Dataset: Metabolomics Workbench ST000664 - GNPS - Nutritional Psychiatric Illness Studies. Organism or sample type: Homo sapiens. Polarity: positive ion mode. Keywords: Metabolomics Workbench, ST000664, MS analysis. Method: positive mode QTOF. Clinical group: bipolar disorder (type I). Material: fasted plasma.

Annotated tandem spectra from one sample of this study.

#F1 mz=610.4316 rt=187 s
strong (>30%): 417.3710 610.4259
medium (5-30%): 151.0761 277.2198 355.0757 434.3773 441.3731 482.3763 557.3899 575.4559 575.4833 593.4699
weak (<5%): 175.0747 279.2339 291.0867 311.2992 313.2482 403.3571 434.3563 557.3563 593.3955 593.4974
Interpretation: Unassigned.

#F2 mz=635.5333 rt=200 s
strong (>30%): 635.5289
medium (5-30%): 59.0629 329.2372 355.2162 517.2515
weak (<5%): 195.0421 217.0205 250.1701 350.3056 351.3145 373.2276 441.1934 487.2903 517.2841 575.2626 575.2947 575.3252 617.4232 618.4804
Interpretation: Not annotated.

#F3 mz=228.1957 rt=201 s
strong (>30%): 95.0864 [C7H11+] 175.1500 [C13H19+ (loss of 2 H2O + NH3)] 193.1597 [C13H21O+ (loss of H2O + NH3)] 228.1975 [C13H26NO2+ precursor]
medium (5-30%): 55.0566 67.0558 [C5H7+] 81.0717 83.0865 [C6H11+] 97.1035 109.1027 [C8H13+] 133.1014 [C10H13+ (loss of C3H13NO2)] 147.1179 [C11H15+ (loss of C2H11NO2)] 159.0915 210.1900 211.1707 [C13H23O2+ (loss of NH3)]
weak (<5%): 69.0731 93.0700 [C7H9+] 99.0813 [C6H11O+] 111.0851 119.0834 123.1196 137.1009
Interpretation: The ion is C13H26NO2+. Likely class: Fatty Acyls. Confidence 1.00.

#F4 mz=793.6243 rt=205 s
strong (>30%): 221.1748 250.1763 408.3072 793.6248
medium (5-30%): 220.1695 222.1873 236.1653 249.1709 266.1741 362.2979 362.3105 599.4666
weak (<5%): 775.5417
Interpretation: Unassigned.

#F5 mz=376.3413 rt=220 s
strong (>30%): 341.3041 [C21H41O3+ (loss of H2O + NH3)] 359.3142 [C21H43O4+ (loss of NH3)]
medium (5-30%): 267.2676 [C18H35O+] 285.2773 [C18H37O2+ (loss of C3H9NO2)] 376.3413 [C21H46NO4+ precursor]
weak (<5%): 57.0725 71.0871 [C5H11+] 95.0866 [C7H11+]
Interpretation: Ion C21H46NO4+, likely [M+NH4]+ of C21H42O4; structure open. Likely class: Glycerolipids. Confidence 1.00.

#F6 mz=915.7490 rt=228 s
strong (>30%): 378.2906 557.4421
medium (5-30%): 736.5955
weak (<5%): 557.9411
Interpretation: Unassigned.

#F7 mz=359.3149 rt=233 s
strong (>30%): 341.3055 [C21H41O3+ (loss of H2O)]
medium (5-30%): 57.0730 71.0878 95.0870 [C7H11+] 267.2688 [C18H35O+ (loss of C3H8O3)] 285.2788 [C18H37O2+ (loss of C3H6O2)] 359.3155 [C21H43O4+ precursor]
weak (<5%): 85.1031 109.1020 [C8H13+]
Interpretation: C21H42O4, [M+H]+: MG 18:0 or an isomer (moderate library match). (monoacylglycerol)

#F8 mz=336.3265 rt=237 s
strong (>30%): 319.2998 [C22H39O+ (loss of NH3)] 336.3261 [C22H42NO+ precursor]
medium (5-30%): 69.0722 95.0862 [C7H11+] 301.2903 [C22H37+ (loss of H2O + NH3)]
weak (<5%): 55.0569 67.0559 81.0719 83.0865 [C6H11+] 97.1020 [C7H13+] 109.1027 [C8H13+] 121.1008 [C9H13+] 123.1177 [C9H15+] 135.1154 149.1324 [C11H17+] 161.1312 175.1530 212.2018 [C13H26NO+] 226.2173 [C14H28NO+] 240.2338 [C15H30NO+ (loss of C7H12)] 249.2210 [C17H29O+ (loss of C5H13N)] 254.2520
Interpretation: The ion is C22H42NO+. Confidence 0.99.

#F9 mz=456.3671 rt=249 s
strong (>30%): 333.3161 [C23H41O+] 351.3256 [C23H43O2+] 439.3407 [C26H47O5+ (loss of NH3)] 456.3645 [C26H50NO5+ precursor]
medium (5-30%): 57.0735 111.1167 [C8H15+] 123.1203 151.0716 189.1648 [C14H21+] 279.2355 315.3050 [C23H39+] 323.2213 335.3343 [C23H43O+] 343.3006 [C24H39O+] 344.9373 361.3081 [C24H41O2+ (loss of C2H9NO3)] 379.3270 395.3551 [C25H47O3+ (loss of CH3NO2)] 398.3251 [C23H44NO4+ (loss of C3H6O)] 415.2807
weak (<5%): 177.1618 421.3743
Interpretation: Ion C26H50NO5+, likely [M+NH4]+ of C26H46O5; structure open. Confidence 0.96.
Chance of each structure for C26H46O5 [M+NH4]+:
  CCCCCCCCCCCCCCCCCC=C1CC(CO)(COC(C)=O)OC1=O 46%
  other 54%

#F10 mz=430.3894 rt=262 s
strong (>30%): 430.3876 [C25H52NO4+ precursor]
medium (5-30%): 174.1484 [C9H20NO2+] 297.2788 [C19H37O2+]
weak (<5%): 98.0965 [C6H12N+] 116.1074 156.1377 [C9H18NO+] 412.3750
Interpretation: Ion C25H52NO4+, likely [M+H]+ of C25H51NO4; structure open. Likely class: Fatty Acyls. Confidence 0.98.
Chance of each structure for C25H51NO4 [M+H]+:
  CCCCCCCCCCCCCCCC(=O)OC(C)CN(CC(C)O)CC(C)O (in silico) 17%
  other 83%

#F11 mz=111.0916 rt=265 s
strong (>30%): 96.0688 111.0935
medium (5-30%): 56.0514 81.0455 [C4H5N2+ (loss of C2H6)] 83.0597 [C4H7N2+ (loss of C2H4)] 95.0618 [C5H7N2+ (loss of CH4)]
weak (<5%): 54.0344 70.0686
Interpretation: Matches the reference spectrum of 2-Ethyl-4-methyl-1H-imidazole. Formula C6H10N2, ion [M+H]+, structure CCc1nc(C)c[nH]1. Belongs to Organoheterocyclic compounds / Azoles.

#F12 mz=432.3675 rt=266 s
strong (>30%): 341.3047 [C21H41O3+ (loss of C3H9NO2)]
medium (5-30%): 415.3402 [C24H47O5+ (loss of NH3)] 432.3662 [C24H50NO5+ precursor]
weak (<5%): 131.0706
Interpretation: Ion C24H50NO5+, likely [M+NH4]+ of C24H46O5; structure open. Confidence 0.99.

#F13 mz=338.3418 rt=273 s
strong (>30%): 338.3415 [C22H44NO+ precursor]
medium (5-30%): 69.0717 303.3047 [C22H39+ (loss of H2O + NH3)] 321.3152 [C22H41O+ (loss of NH3)]
weak (<5%): 55.0569 57.0723 71.0866 [C5H11+] 81.0713 [C6H9+] 83.0866 [C6H11+] 95.0862 [C7H11+] 97.1019 [C7H13+] 109.1019 [C8H13+] 111.1174 [C8H15+] 114.0917 [C6H12NO+] 121.1016 [C9H13+] 128.1072 [C7H14NO+] 135.1173 [C10H15+] 149.1327 [C11H17+] 163.1484 [C12H19+] 177.1637 [C13H21+] 268.2639 282.2790
Interpretation: [M+H]+ of FA 22:1 amide, C22H43NO; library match, given at the level the spectrum supports. The chain is known only by its carbons and double bonds. Belongs to fatty acid amide.

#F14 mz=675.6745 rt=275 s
strong (>30%): 338.3412 [C22H44NO+]
medium (5-30%): 303.3047 [C22H39+] 321.3150 [C22H41O+] 675.6736 [C44H87N2O2+ precursor]
Interpretation: The ion is C44H87N2O2+. Likely class: Fatty Acyls. Confidence 0.98.

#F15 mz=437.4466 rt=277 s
strong (>30%): 100.1128 [C6H14N+] 437.4459 [C28H57N2O+ precursor]
medium (5-30%): 83.0861 [C6H11+] 377.2905 395.3019
weak (<5%): 375.2760
Interpretation: Ion C28H57N2O+, likely [M+H]+ of C28H56N2O; structure open. Confidence 0.95.

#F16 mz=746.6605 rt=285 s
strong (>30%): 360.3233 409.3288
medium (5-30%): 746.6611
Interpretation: Not annotated.

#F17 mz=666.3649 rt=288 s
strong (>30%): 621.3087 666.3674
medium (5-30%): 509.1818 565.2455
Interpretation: Not annotated.

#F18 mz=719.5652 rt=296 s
strong (>30%): 184.0733 [C5H15NO4P+] 719.5671 [C39H80N2O7P+ precursor]
medium (5-30%): 465.3449 [C23H50N2O5P+]
weak (<5%): 701.5587 [C39H78N2O6P+ (loss of H2O)]
Interpretation: Ion C39H80N2O7P+, likely [M+H]+ of C39H79N2O7P; structure open. Confidence 0.92.

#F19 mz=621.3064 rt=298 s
strong (>30%): 509.1844 [C25H35O7P2+] 621.3083 [C33H51O7P2+ precursor]
medium (5-30%): 223.0521 [C11H12O3P+] 279.1149 335.1771 453.1225 [C21H27O7P2+] 565.2458 [C29H43O7P2+ (loss of C4H8)]
weak (<5%): 215.1435 [C15H19O+] 271.2061 [C19H27O+] 397.0598 [C17H19O7P2+] 433.1524 [C19H31O7P2+]
Interpretation: Ion C33H51O7P2+, likely [M+H]+ of C33H50O7P2; structure open. Likely class: Benzene and substituted derivatives. Confidence 0.94.
Chance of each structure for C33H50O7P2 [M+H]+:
  CC(C)(C)c1ccc(OP2OCC3(CO2)COP(=O)(Oc2ccc(C(C)(C)C)cc2C(C)(C)C)OC3)c(C(C)(C)C)c1 30%
  CC(C)(C)c1ccc(OP2(=O)OCC3(CO2)COP(=O)(c2ccc(C(C)(C)C)cc2C(C)(C)C)OC3)c(C(C)(C)C)c1 (in silico) 4%
  other 66%

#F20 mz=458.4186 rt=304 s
strong (>30%): 458.4196 [C27H56NO4+ precursor]
medium (5-30%): 174.1487 [C9H20NO2+] 325.3097 [C21H41O2+]
weak (<5%): 98.0972 [C6H12N+] 156.1385 [C9H18NO+] 440.4070
Interpretation: Ion C27H56NO4+, likely [M+H]+ of C27H55NO4; structure open. Likely class: Fatty Acyls. Confidence 0.94.
Chance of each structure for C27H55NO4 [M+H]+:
  CCCCCCCCCCCCCCCCCC(=O)OC(C)CN(CC(C)O)CC(C)O (in silico) 10%
  other 90%

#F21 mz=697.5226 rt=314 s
strong (>30%): 638.4491 [C34H66NNaO6P+ (loss of C3H9N)] 697.5225 [C37H75N2NaO6P+ precursor]
medium (5-30%): 514.4573
Interpretation: Lipid SM 32:1;O2 (C37H75N2O6P, [M+Na]+); chains and positions are not fixed. Confidence 0.96.

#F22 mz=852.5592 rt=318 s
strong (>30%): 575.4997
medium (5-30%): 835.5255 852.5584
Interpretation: Ion C43H83NO13P+, likely [M+NH4]+ of C43H79O13P; structure open. Likely class: Glycerophospholipids. Confidence 0.97.

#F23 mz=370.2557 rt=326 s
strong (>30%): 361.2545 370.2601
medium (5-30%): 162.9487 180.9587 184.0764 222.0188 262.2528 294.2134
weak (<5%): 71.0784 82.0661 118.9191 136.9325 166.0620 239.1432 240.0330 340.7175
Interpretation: Unknown.

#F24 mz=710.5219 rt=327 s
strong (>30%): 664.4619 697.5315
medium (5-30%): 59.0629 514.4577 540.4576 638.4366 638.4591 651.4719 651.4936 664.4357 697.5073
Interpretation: Not annotated.

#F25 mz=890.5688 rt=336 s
strong (>30%): 613.5190 [C40H69O4+]
medium (5-30%): 327.2906 [C20H39O3+] 873.5488 [C46H82O13P+ (loss of NH3)] 890.5735 [C46H85NO13P+ precursor]
Interpretation: Ion C46H85NO13P+, likely [M+NH4]+ of C46H81O13P; structure open. Likely class: Glycerophospholipids. Confidence 0.99.
